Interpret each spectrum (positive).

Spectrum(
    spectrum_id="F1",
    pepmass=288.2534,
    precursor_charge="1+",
    peak_list=[(57.0699,55,"C4H9+"),(70.0651,158,"C4H8N+"),(88.0757,696,"C4H10NO+"),(106.0863,999,"C4H12NO2+"),(227.2011,309,"C14H27O2+"),(270.2437,54,"C16H32NO2+"),(288.2538,301,"precursor")]
)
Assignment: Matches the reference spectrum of Lauryl diethanolamide. Formula C16H33NO3, ion [M+H]+, structure CCCCCCCCCCCC(=O)N(CCO)CCO. Chain, branch and double-bond positions are not determined. (Lipids and lipid-like molecules > Fatty Acyls). It comes off at 836 s. Energy setting: 35.

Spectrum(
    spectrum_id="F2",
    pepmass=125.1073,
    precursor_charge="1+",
    peak_list=[(57.0699,42,"C4H9+"),(69.0447,117,"C3H5N2+"),(79.0542,8,"C6H7+"),(80.0495,8,"C5H6N+"),(81.0464,11),(81.0698,10,"C6H9+"),(82.0498,10),(83.0604,17,"C4H7N2+"),(84.0445,9),(95.0604,30,"C5H7N2+"),(97.0413,11),(97.0760,6,"C5H9N2+"),(107.0605,15),(109.0761,123,"C6H9N2+"),(110.0839,148),(125.1075,999,"precursor")]
)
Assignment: Composition C7H13N2+; not identified further. (p = 1.00). It comes off at 837 s. Energy setting: 35.

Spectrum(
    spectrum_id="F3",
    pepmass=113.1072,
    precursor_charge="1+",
    peak_list=[(56.0495,40,"C3H6N+"),(58.0652,15,"C3H8N+"),(59.0490,6),(67.0542,7,"C5H7+"),(68.0495,14,"C4H6N+"),(69.0447,19,"C3H5N2+"),(70.0651,24,"C4H8N+"),(83.0604,22,"C4H7N2+"),(84.0681,14),(84.0808,46,"C5H10N+"),(85.0761,12,"C4H9N2+"),(86.0601,21),(95.0604,11),(96.0445,6),(113.1074,999,"precursor")]
)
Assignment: Composition C6H13N2+; not identified further. Likely class: Diazinanes. (p = 1.00). It comes off at 836 s. Energy setting: 35.

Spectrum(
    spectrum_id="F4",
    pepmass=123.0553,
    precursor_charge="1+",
    peak_list=[(53.0385,50,"C4H5+"),(55.0542,47),(67.0541,78),(78.0337,32,"C5H4N+"),(79.0542,82),(80.0494,436,"C5H6N+"),(81.0697,122),(93.0699,28),(95.0490,32),(95.0603,21),(95.0854,55),(96.0443,142,"C5H6NO+"),(105.0698,22),(107.0491,18),(108.0569,36),(108.0762,18),(123.0553,999,"precursor")]
)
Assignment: Formula C6H6N2O, ion [M+H]+. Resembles Nicotinamide (NC(=O)c1cccnc1) but not peak for peak; possibly an isomer. The spectrum does not separate it from Isonicotinamide (NC(=O)c1ccncc1). It comes off at 836 s. Energy setting: 35.

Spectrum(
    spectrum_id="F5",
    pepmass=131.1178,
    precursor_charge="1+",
    peak_list=[(56.0494,26,"C3H6N+"),(57.0699,22,"C4H9+"),(58.0651,19,"C3H8N+"),(58.0733,11),(60.0445,15,"C2H6NO+"),(61.0395,10),(68.9946,9),(69.0336,13,"C4H5O+"),(70.0650,83,"C4H8N+"),(72.0444,18,"C3H6NO+"),(72.0808,11,"C4H10N+"),(74.0111,8),(74.0964,17,"C4H12N+"),(75.0995,9),(80.9440,9),(84.0682,25),(84.0807,31,"C5H10N+"),(85.0761,13,"C4H9N2+"),(86.0601,18,"C4H8NO+"),(87.0918,19,"C4H11N2+"),(88.0757,145,"C4H10NO+"),(91.0542,23),(97.0649,13),(113.0712,14),(113.1073,25,"C6H13N2+"),(114.0549,17),(115.0541,11),(129.1023,26),(131.1180,999,"precursor")]
)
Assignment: Composition C6H15N2O+; not identified further. Likely class: Diazinanes. May be an in-source fragment. (p = 1.00). It comes off at 835 s. Energy setting: 35.

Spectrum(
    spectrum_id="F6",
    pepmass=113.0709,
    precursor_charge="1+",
    peak_list=[(54.0337,201,"C3H4N+"),(56.0494,456,"C3H6N+"),(58.0651,234,"C3H8N+"),(68.0495,122,"C4H6N+"),(69.0446,378,"C3H5N2+"),(70.0650,417,"C4H8N+"),(71.0602,142,"C3H7N2+"),(83.0603,724,"C4H7N2+"),(84.0682,163),(84.0807,539),(85.0760,185,"C4H9N2+"),(86.0600,261,"C4H8NO+"),(95.0605,145,"C5H7N2+"),(96.0444,88,"C5H6NO+"),(113.0709,999,"precursor")]
)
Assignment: Composition C5H9N2O+; not identified further. (p = 0.99). It comes off at 835 s. Energy setting: 35.
Possible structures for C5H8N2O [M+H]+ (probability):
0.05 morpholine-4-carbonitrile, N#CN1CCOCC1
0.05 OCCn1ccnc1
0.90 none of these

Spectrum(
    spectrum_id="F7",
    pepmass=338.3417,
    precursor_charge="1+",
    peak_list=[(69.0698,356,"C5H9+"),(71.0855,133,"C5H11+"),(73.0840,55),(78.9752,56),(81.0698,204,"C6H9+"),(83.0854,294,"C6H11+"),(86.0603,63,"C4H8NO+"),(93.0699,88,"C7H9+"),(95.0854,183,"C7H11+"),(96.9950,62),(97.1012,253,"C7H13+"),(100.0758,78,"C5H10NO+"),(101.0599,76),(107.0855,111,"C8H11+"),(109.1012,203,"C8H13+"),(111.1170,129,"C8H15+"),(114.0914,144,"C6H12NO+"),(121.1013,177,"C9H13+"),(123.0806,77,"C8H11O+"),(123.1172,84,"C9H15+"),(125.0962,66,"C8H13O+"),(128.1069,112,"C7H14NO+"),(130.0847,64),(135.1170,158,"C10H15+"),(149.1327,80,"C11H17+"),(154.0868,117),(158.8865,58),(160.0465,61),(163.0276,62),(182.0818,75),(253.1047,110),(299.0633,88),(303.3051,180,"C22H39+"),(321.3163,318),(338.3428,999,"precursor")]
)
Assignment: Lipid FA 22:1 amide (C22H43NO, [M+H]+); chains and positions are not fixed. (p = 0.93). It comes off at 837 s. Energy setting: 35.

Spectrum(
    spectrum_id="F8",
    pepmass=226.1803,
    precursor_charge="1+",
    peak_list=[(55.0541,491,"C4H7+"),(57.0699,196,"C4H9+"),(67.0542,233,"C5H7+"),(69.0698,293,"C5H9+"),(79.0543,166,"C6H7+"),(81.0698,403,"C6H9+"),(83.0492,74,"C5H7O+"),(83.0855,328,"C6H11+"),(91.0541,467),(93.0698,272,"C7H9+"),(95.0854,373,"C7H11+"),(97.1012,244,"C7H13+"),(107.0855,380,"C8H11+"),(121.1013,196,"C9H13+"),(123.0805,89),(124.1122,116,"C8H14N+"),(131.0853,97),(153.0911,102),(163.1481,385,"C12H19+"),(173.1321,92),(180.1748,702,"C12H22N+"),(181.1594,172,"C12H21O+"),(198.1855,124),(203.9933,264),(226.1805,999,"precursor")]
)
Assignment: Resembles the [M+H-H2O]+ spectrum of FA 13:1;O2 (m/z 227.1642); the precursor differs by +HN -O. Ion formula C13H24NO2+. The formula is firmer than the structure. It comes off at 837 s. Energy setting: 35.

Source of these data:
Sample origin: Homo sapiens
Mass spectrometer: Thermo Orbitrap Fusion Lumos Tribrid
Study design: Pre-infusion CD19 CAR-T cell products from leukemia patients were profiled by untargeted metabolomics. The design compares products from patients with long-term versus short-term clinical response.
Clinical group: leukemia
Method: HILIC positive mode
Material: pre-infusion CD19 CAR-T cells
This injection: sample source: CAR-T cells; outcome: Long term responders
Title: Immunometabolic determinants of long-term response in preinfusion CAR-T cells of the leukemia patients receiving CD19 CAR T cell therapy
